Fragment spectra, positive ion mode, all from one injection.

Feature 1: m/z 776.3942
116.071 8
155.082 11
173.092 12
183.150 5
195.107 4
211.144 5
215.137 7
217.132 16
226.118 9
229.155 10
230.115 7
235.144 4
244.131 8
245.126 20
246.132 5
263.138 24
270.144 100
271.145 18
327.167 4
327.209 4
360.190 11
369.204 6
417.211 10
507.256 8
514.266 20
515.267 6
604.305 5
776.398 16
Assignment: Ion C40H54N7O9+, likely [M+H]+ of C40H53N7O9; structure open. Likely class: Carboxylic acids and derivatives. Retention time: 3.8 min.
Peaks:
  776.398 = precursor
  235.144 = C13H19N2O2+
  229.155 = C11H21N2O3+
  226.118 = C10H16N3O3+
  211.144 = C11H19N2O2+
  183.150 = C10H19N2O+
  173.092 = C7H13N2O3+
  155.082 = C7H11N2O2+
  116.071 = C5H10NO2+
Ranked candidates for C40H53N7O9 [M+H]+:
  CC(C)C(N)C(=O)NC(Cc1ccc(O)cc1)C(=O)N1CCCC1C(=O)NC(Cc1ccccc1)C(=O)N1CCCC1C(=O)NCC(=O)N1CCCC1C(=O)O 0.10
  CC(C)C(NC(=O)C(N)Cc1ccc(O)cc1)C(=O)N1CCCC1C(=O)NC(Cc1ccccc1)C(=O)N1CCCC1C(=O)NCC(=O)N1CCCC1C(=O)O (in silico) 0.03
  other 0.87

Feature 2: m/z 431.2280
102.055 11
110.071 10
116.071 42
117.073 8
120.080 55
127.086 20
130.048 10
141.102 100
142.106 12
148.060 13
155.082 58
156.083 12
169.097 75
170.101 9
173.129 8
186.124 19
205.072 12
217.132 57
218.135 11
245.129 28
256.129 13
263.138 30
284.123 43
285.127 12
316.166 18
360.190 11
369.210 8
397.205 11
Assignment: Ion C22H31N4O5+, likely [M+H]+ of C22H30N4O5; structure open. Likely class: Polypeptides. Retention time: 3.1 min.
Peaks:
  360.190 = C19H26N3O4+ (loss of C3H5NO)
  316.166 = C17H22N3O3+
  284.123 = C12H18N3O5+
  256.129 = C11H18N3O4+
  245.129 = C14H17N2O2+
  217.132 = C13H17N2O+
  205.072 = C9H9N4O2+
  186.124 = C8H16N3O2+
  173.129 = C8H17N2O2+
  169.097 = C8H13N2O2+
  155.082 = C7H11N2O2+
  148.060 = C5H10NO4+
  141.102 = C7H13N2O+
  127.086 = C6H11N2O+
  120.080 = C8H10N+
  116.071 = C5H10NO2+
  110.071 = C5H8N3+
  102.055 = C4H8NO2+
Ranked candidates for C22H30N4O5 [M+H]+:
  CC(N)C(=O)N1CCCC1C(=O)NC(Cc1ccccc1)C(=O)N1CCCC1C(=O)O (in silico) 0.12
  other 0.88

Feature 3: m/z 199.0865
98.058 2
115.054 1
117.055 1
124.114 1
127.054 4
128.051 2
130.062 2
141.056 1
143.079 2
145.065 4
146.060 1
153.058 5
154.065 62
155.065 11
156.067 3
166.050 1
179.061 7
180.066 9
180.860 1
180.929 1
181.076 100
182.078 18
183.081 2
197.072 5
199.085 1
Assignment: Ion C12H11N2O+, likely [M+H]+ of C12H10N2O; structure open. Retention time: 2.8 min.
Peaks:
  199.085 = precursor
  181.076 = C12H9N2+ (loss of H2O)
  154.065 = C11H8N+ (loss of CH3NO)
  127.054 = C10H7+ (loss of C2H4N2O)
Ranked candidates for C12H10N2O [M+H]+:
  OCc1nccc2c1[nH]c1ccccc12 0.19
  9H-pyrido[3,4-b]indol-3-ylmethanol, OCc1cc2c(cn1)[nH]c1ccccc12 0.12
  other 0.69

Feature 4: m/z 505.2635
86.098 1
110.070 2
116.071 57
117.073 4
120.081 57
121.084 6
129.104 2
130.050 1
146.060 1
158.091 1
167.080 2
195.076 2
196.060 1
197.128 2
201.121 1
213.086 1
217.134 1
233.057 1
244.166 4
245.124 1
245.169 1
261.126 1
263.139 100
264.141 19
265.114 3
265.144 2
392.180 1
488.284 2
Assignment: Composition C25H37N4O7+; not identified further. Retention time: 2.5 min.
Peaks:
  263.139 = C14H19N2O3+
  120.081 = C8H10N+
  116.071 = C5H10NO2+

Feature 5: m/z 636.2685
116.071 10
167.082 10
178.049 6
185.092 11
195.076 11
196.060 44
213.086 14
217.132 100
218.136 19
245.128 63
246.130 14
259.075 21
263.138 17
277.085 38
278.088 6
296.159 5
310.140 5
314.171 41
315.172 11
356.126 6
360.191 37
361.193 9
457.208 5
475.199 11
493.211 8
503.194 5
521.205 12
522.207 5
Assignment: Ion C29H42N5O9S+, likely [M+H]+ of C29H41N5O9S; structure open. Likely class: Polypeptides. Retention time: 3.1 min.
Peaks:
  213.086 = C9H13N2O4+
  195.076 = C9H11N2O3+
  185.092 = C8H13N2O3+
  178.049 = C9H8NO3+
  167.082 = C8H11N2O2+
  116.071 = C5H10NO2+
Ranked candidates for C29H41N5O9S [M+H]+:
  CS(=O)CCC(NC(=O)C(N)CCC(=O)O)C(=O)N1CCCC1C(=O)NC(Cc1ccccc1)C(=O)N1CCCC1C(=O)O (in silico) 0.14
  other 0.86

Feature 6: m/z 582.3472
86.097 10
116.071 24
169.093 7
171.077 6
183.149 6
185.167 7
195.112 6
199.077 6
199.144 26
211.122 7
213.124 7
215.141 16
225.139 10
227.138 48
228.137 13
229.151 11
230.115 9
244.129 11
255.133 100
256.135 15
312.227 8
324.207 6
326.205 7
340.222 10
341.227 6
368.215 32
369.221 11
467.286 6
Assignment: Ion C28H48N5O8+, likely [M+H]+ of C28H47N5O8; structure open. Retention time: 3.8 min.
Peaks:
  467.286 = C23H39N4O6+
  244.129 = C10H18N3O4+
  227.138 = C11H19N2O3+
  225.139 = C15H17N2+
  213.124 = C10H17N2O3+
  211.122 = C14H15N2+
  199.144 = C10H19N2O2+
  199.077 = C13H11O2+
  185.167 = C10H21N2O+
  183.149 = C10H19N2O+
  171.077 = C7H11N2O3+
  116.071 = C5H10NO2+
  86.097 = C5H12N+

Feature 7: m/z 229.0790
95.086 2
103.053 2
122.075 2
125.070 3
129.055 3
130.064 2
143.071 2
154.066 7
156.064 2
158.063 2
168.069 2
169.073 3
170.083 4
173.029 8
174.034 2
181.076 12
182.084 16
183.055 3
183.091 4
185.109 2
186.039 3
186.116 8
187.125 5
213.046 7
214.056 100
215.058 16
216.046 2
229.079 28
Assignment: Ion C13H13N2S+, likely [M+H]+ of C13H12N2S; structure open. Retention time: 4.0 min.
Peaks:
  229.079 = precursor
  213.046 = C12H9N2S+ (loss of CH4)
  183.091 = C12H11N2+ (loss of CH2S)
  181.076 = C12H9N2+ (loss of CH4S)
  154.066 = C11H8N+ (loss of C2H5NS)
Ranked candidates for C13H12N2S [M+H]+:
  1-methyl-4-methylthio-beta-carboline, CSc1cnc(C)c2[nH]c3ccccc3c12 0.41
  CSc1ccc2c(c1)[nH]c1c(C)nccc12 (in silico) 0.03
  CSc1cc2c([nH]c3ccccc32)c(C)n1 (in silico) 0.03
  other 0.53

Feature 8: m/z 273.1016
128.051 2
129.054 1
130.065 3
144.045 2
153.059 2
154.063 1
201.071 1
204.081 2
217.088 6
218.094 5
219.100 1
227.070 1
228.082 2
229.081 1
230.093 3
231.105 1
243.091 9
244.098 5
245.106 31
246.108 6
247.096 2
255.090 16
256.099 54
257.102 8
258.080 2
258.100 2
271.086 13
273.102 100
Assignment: Ion C18H13N2O+, likely [M+H]+ of C18H12N2O; structure open. Retention time: 4.0 min.
Peaks:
  273.102 = precursor
  255.090 = C18H11N2+ (loss of H2O)
  245.106 = C17H13N2+ (loss of CO)
  243.091 = C17H11N2+ (loss of CH2O)
  228.082 = C17H10N+ (loss of CH3NO)
  218.094 = C16H12N+ (loss of C2HNO)
  130.065 = C9H8N+
Ranked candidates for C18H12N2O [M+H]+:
  5,7-dihydroindolo[2,3-b]carbazol-6-ol, Oc1c2[nH]c3ccccc3c2cc2c1[nH]c1ccccc12 0.34
  3-(quinolin-4-ylmethylidene)-1H-indol-2-one, O=C1Nc2ccccc2C1=Cc1ccnc2ccccc12 0.08
  other 0.58

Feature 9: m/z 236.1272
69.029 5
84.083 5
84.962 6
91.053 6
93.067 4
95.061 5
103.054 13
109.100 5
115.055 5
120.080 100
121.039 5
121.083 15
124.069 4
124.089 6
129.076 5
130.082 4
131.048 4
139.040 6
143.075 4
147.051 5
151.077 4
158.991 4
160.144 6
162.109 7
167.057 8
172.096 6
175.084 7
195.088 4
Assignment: Ion C13H18NO3+, likely [M+H]+ of C13H17NO3; structure open. Likely class: Carboxylic acids and derivatives. Retention time: 4.0 min.
Peaks:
  172.096 = C8H14NO3+ (loss of C5H4)
  151.077 = C9H11O2+ (loss of C4H7NO)
  139.040 = C7H7O3+ (loss of C6H11N)
  131.048 = C9H7O+
  120.080 = C8H10N+
  115.055 = C9H7+
  109.100 = C8H13+
  103.054 = C8H7+
  91.053 = C7H7+
Ranked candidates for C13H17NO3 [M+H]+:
  Phe-C4:0, CCCC(=O)NC(Cc1ccccc1)C(=O)O 0.21
  2-(2-methylpropanoylamino)-3-phenylpropanoic acid, CC(C)C(=O)NC(Cc1ccccc1)C(=O)O 0.11
  other 0.68

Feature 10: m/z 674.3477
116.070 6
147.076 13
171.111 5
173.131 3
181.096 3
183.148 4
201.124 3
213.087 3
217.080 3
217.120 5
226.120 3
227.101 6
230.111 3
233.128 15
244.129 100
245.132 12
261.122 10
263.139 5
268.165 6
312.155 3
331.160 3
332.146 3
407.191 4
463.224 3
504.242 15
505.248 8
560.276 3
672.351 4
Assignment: Ion C32H48N7O9+, likely [M+H]+ of C32H47N7O9; structure open. Retention time: 2.7 min.
Peaks:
  505.248 = C27H37O9+
  268.165 = C13H22N3O3+
  263.139 = C14H19N2O3+
  233.128 = C13H17N2O2+
  147.076 = C5H11N2O3+
  116.070 = C5H10NO2+
Ranked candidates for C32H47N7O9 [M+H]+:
  CC(N)C(=O)NC(C(=O)N1CCCC1C(=O)NC(Cc1ccc(O)cc1)C(=O)N1CCCC1C(=O)NC(CCC(N)=O)C(=O)O)C(C)C 0.51
  other 0.49

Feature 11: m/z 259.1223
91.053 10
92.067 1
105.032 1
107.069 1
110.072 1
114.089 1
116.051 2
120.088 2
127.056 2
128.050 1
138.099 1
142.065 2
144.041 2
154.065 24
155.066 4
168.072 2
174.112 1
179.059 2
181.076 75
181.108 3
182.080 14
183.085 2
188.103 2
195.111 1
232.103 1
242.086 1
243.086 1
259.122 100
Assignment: Ion C18H15N2+, likely [M+H]+ of C18H14N2; structure open. Retention time: 4.1 min.
Peaks:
  259.122 = precursor
  181.076 = C12H9N2+ (loss of C6H6)
  154.065 = C11H8N+
  91.053 = C7H7+
Ranked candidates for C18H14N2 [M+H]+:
  1-benzyl-9H-pyrido[3,4-b]indole, c1ccc(Cc2nccc3c2[nH]c2ccccc23)cc1 0.16
  Marinoquinoline C, c1ccc(Cc2nc3ccccc3c3cc[nH]c23)cc1 0.07
  other 0.77

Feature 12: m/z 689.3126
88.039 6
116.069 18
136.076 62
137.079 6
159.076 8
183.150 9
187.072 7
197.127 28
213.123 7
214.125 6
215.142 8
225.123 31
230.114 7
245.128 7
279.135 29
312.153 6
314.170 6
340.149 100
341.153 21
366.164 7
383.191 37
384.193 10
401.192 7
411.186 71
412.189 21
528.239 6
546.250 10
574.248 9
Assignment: Ion C32H45N6O11+, likely [M+H]+ of C32H44N6O11; structure open. Likely class: Polypeptides. Retention time: 3.5 min.
Peaks:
  574.248 = C27H36N5O9+
  245.128 = C14H17N2O2+
  230.114 = C9H16N3O4+
  225.123 = C11H17N2O3+
  215.142 = C15H19O+
  214.125 = C14H16NO+
  213.123 = C10H17N2O3+
  183.150 = C10H19N2O+
  159.076 = C6H11N2O3+
  136.076 = C8H10NO+
  88.039 = C3H6NO2+

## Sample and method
Source given for the study: environmental samples
MS platform: maXis
Preparation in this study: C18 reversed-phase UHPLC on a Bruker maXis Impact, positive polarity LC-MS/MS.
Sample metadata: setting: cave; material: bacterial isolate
Dataset: Cave Bacteria Metabolic Profiling
